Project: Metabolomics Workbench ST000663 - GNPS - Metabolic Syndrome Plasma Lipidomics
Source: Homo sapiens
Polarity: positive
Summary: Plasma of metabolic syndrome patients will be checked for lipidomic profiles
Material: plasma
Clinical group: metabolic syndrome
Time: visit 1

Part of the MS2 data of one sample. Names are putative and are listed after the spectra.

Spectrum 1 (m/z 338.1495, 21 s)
++++ over 50%: m/z 338.1496 [C19H20N3O3+ (precursor)]
+++ 20 to 50%: m/z 265.0972 [C16H13N2O2+ (piece *Cc1c(-c2ccc(C(=O)O)cc2)nc2ccc(C)cn12)],293.0919 [C17H13N2O3+ loss of C2H7N]
++ 5 to 20%: m/z 266.1053 [C16H14N2O2+•]
+ up to 5%: m/z 221.1055 [C12H15NO3+•],260.0270,288.0226,220.0981 [C12H14NO3+ loss of C7H6N2],219.0870,177.0416,320.0524,179.0411,248.1006,249.0995,232.0362,88.0643,320.9239
Spectrum 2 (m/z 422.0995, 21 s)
++++ over 50%: m/z 422.1013 [C20H21ClNO7+ (precursor)],286.0264 [C15H9ClNO3+ loss of C5H12O4]
+++ 20 to 50%: m/z 318.0502 [C13H15ClO7+•]
++ 5 to 20%: m/z 258.0287 [C11H11ClO5+•],376.0573 [C18H15ClNO6+ loss of C2H6O],346.0818,366.6840,112.8988,230.0360 [C13H9ClNO+ loss of C7H12O6],114.8930
+ up to 5%: m/z 209.8851,80.9488,376.0898,185.9551,314.0543,258.0462,187.0045,346.1007
Spectrum 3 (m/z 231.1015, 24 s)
++++ over 50%: m/z 185.0959 [C13H13O+ loss of CH2O2]
+++ 20 to 50%: m/z 170.0723 [C12H10O+•],231.1012 [C14H15O3+ (precursor)]
++ 5 to 20%: m/z 153.0699 [C12H9+ loss of C2H6O3],154.0776 [C12H10+•],141.0693 [C11H9+ loss of C3H6O3],169.0648 [C12H9O+ loss of C2H6O2],152.0620,115.0535 [C9H7+ loss of C5H8O3],155.0846 [C12H11+ loss of C2H4O3]
+ up to 5%: m/z 142.0780,158.0725,128.0616,129.0703
Spectrum 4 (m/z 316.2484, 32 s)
++++ over 50%: m/z 316.2493 [C17H34NO4+ (precursor)]
+++ 20 to 50%: m/z 85.0294 [C4H5O2+]
++ 5 to 20%: m/z 257.1761 [C14H25O4+ loss of C3H9N]
+ up to 5%: m/z 86.0977,155.1431 [C10H19O+ loss of C7H15NO3],146.1173,60.0823,144.1007,227.1196,113.0587,95.0846
Spectrum 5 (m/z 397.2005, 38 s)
++++ over 50%: m/z 119.0867 [C9H11+],397.2026 [C24H29O5+ (precursor)]
+ up to 5%: m/z 133.0643 [C9H9O+],337.1266,91.0548,181.1039,150.0302,117.0753,256.9593
Spectrum 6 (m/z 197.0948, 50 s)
++++ over 50%: m/z 197.0952 [C14H13O+ (precursor)],105.0333 [C7H5O+ loss of C7H8],119.0494 [C8H7O+ loss of C6H6]
+++ 20 to 50%: m/z 77.0395 [C6H5+ loss of C8H8O],91.0545 [C7H7+ loss of C7H6O]
++ 5 to 20%: m/z 65.0398 [C5H5+ loss of C9H8O]
+ up to 5%: m/z 51.0269,53.0411,109.0643 [C7H9O+ loss of C7H4],105.0603
Spectrum 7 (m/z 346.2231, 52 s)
++++ over 50%: m/z 113.0610 [C6H9O2+],141.0919 [C8H13O2+],329.1962 [C17H29O6+ loss of NH3]
+++ 20 to 50%: m/z 346.2230 [C17H32NO6+ (precursor)],55.0207
++ 5 to 20%: m/z 69.0718,237.1629
+ up to 5%: m/z 199.1332 [C11H19O3+ loss of C6H13NO3],257.1745,329.0874
Spectrum 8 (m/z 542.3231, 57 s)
++++ over 50%: m/z 542.3248 [C28H49NO7P+ (precursor)],524.8880
+++ 20 to 50%: m/z 184.0733 [C5H15NO4P+]
++ 5 to 20%: m/z 320.9200,524.3134 [C28H47NO6P+ loss of H2O],322.9169
+ up to 5%: m/z 104.1074 [C5H14NO+],208.9546,210.9517,98.9850 [H4O4P+],318.9213,125.0001,93.0105,204.9750
Spectrum 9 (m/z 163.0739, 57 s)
++++ over 50%: m/z 105.0340 [C7H5O+ loss of C3H6O],77.0397 [C6H5+ loss of C4H6O2],163.0748 [C10H11O2+ (precursor)]
+ up to 5%: m/z 91.0535 [C7H7+ loss of C3H4O2],145.0059
Spectrum 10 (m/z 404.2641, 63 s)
++++ over 50%: m/z 404.2659 [C20H38NO7+ (precursor)],141.0908 [C8H13O2+]
+++ 20 to 50%: m/z 113.0603 [C6H9O2+],387.2379 [C20H35O7+ loss of NH3],387.1946,257.1773 [C17H23NO+•]
++ 5 to 20%: m/z 134.0693,252.1338,55.0207,199.1364 [C14H17N+•],69.0704 [C5H9+],348.1077
+ up to 5%: m/z 387.2068,133.0668,351.2467,331.1313,252.1459 [C10H22NO6+ loss of C10H16O],127.1117
Spectrum 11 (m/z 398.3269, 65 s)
++++ over 50%: m/z 398.3260 [C23H44NO4+ (precursor)]
++ 5 to 20%: m/z 85.0291 [C4H5O2+],119.0848 [C9H11+],264.1307,263.1281,120.0885
+ up to 5%: m/z 339.2540 [C20H35O4+ loss of C3H9N],136.0830,135.0800 [C9H11O+],237.2207 [C16H29O+ loss of C7H15NO3],144.1019 [C7H14NO2+],133.0644 [C9H9O+],207.1019 [C12H15O3+ loss of C11H29NO],157.0988,129.0533,107.0868 [C8H11+],208.1047,200.1203
Spectrum 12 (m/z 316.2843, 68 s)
++++ over 50%: m/z 299.2588 [C18H35O3+ loss of NH3],281.2475 [C18H33O2+ loss of H2O + NH3]
+++ 20 to 50%: m/z 263.2350
++ 5 to 20%: m/z 245.2254 [C18H29+ loss of H9NO3],316.2856 [C18H38NO3+ (precursor)],253.1956,235.2409 [C17H31+ loss of CH7NO3],155.1428 [C10H19O+ loss of C8H19NO2],83.0868 [C6H11+],81.0713,299.2046,109.0999,175.1469,197.1289,123.1196,95.0859 [C7H11+],97.1024 [C7H13+]
+ up to 5%: m/z 85.1010 [C6H13+]

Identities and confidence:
1 (338.1495): Neutral formula C19H19N3O3 ([M+H]+); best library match Zolpidem carboxylic acid, SMILES Cc1ccc2nc(-c3ccc(C(=O)O)cc3)c(CC(=O)N(C)C)n2c1.
2 (422.0995): Best structure, with high confidence: O-Des[2-aminoethyl]-O-carboxymethyl dehydroamlodipine, CCOC(=O)c1c(COCC(=O)O)nc(C)c(C(=O)OC)c1-c1ccccc1Cl (C20H20ClNO7, [M+H]+).
Candidates for C20H20ClNO7 [M+H]+, with the chance of each: O-Des[2-aminoethyl]-O-carboxymethyl dehydroamlodipine, CCOC(=O)c1c(COCC(=O)O)nc(C)c(C(=O)OC)c1-c1ccccc1Cl (91%) | none of these (9%)
3 (231.1015): Ion C14H15O3+, likely [M+H]+ of C14H14O3; structure open.
4 (316.2484): [M+H]+ of CAR 10:0, C17H33NO4; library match, given at the level the spectrum supports. The spectrum gives chain length, not branching or attachment site.
5 (397.2005): Composition C24H29O5+; not identified further.
Candidates for C24H30O6 [M+H-H2O]+, with the chance of each: Dimethyldibenzylidene sorbitol, Cc1ccc(C2OC3COC(c4ccc(C)c(C)c4)OC3C(C(O)CO)O2)cc1C (21%) | Cc1ccc(C)c(C2OC3COC(c4cc(C)ccc4C)OC3C(C(O)CO)O2)c1 (7%) | none of these (72%)
6 (197.0948): Formula C14H12O, ion [M+H]+. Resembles 1,2-Diphenylethanone (O=C(Cc1ccccc1)c1ccccc1) but not peak for peak; possibly an isomer. Could also be 4-Methylbenzophenone (Cc1ccc(C(=O)c2ccccc2)cc1).
7 (346.2231): Ion C17H32NO6+, likely [M+NH4]+ of C17H28O6; structure open.
8 (542.3231): [M+H]+ of LPC 20:5, C28H48NO7P (rule-based lipid annotation). The chain is known only by its carbons and double bonds.
9 (163.0739): Composition C10H11O2+; not identified further.
Candidates, with the chance of each: Allyl benzoate, C=CCOC(=O)c1ccccc1 as [M+H]+ (30%) | Benzoylacetone, CC(=O)CC(=O)c1ccccc1 as [M+H]+ (7%) | cyclopropyl benzoate, O=C(OC1CC1)c1ccccc1 as [M+H]+ (4%) | 3-hydroxypropyl benzoate, O=C(OCCCO)c1ccccc1 as [M+H-H2O]+ (3%) | 2-hydroxypropyl benzoate, CC(O)COC(=O)c1ccccc1 as [M+H-H2O]+ (3%) | none of these (53%)
10 (404.2641): Composition C20H38NO7+; not identified further.
11 (398.3269): CAR 16:1, C23H43NO4, [M+H]+; acylcarnitine by its class-specific fragments. The chain is known only by its carbons and double bonds.
12 (316.2843): Ion C18H38NO3+, likely [M+NH4]+ of C18H34O3; structure open. Likely class: Fatty Acyls.
Candidates for C18H34O3 [M+NH4]+, with the chance of each: 10-Oxooctadecanoic acid, CCCCCCCCC(=O)CCCCCCCCC(=O)O (19%) | FA 18:1+1O, CCCCCCCCC1OC1CCCCCCCC(=O)O (13%) | 9-Oxooctadecanoic acid, CCCCCCCCCC(=O)CCCCCCCC(=O)O (10%) | 8-oxo-octadecanoic acid, CCCCCCCCCCC(=O)CCCCCCC(=O)O (3%) | 12-Oxooctadecanoic acid, CCCCCCC(=O)CCCCCCCCCCC(=O)O (3%) | none of these (52%)
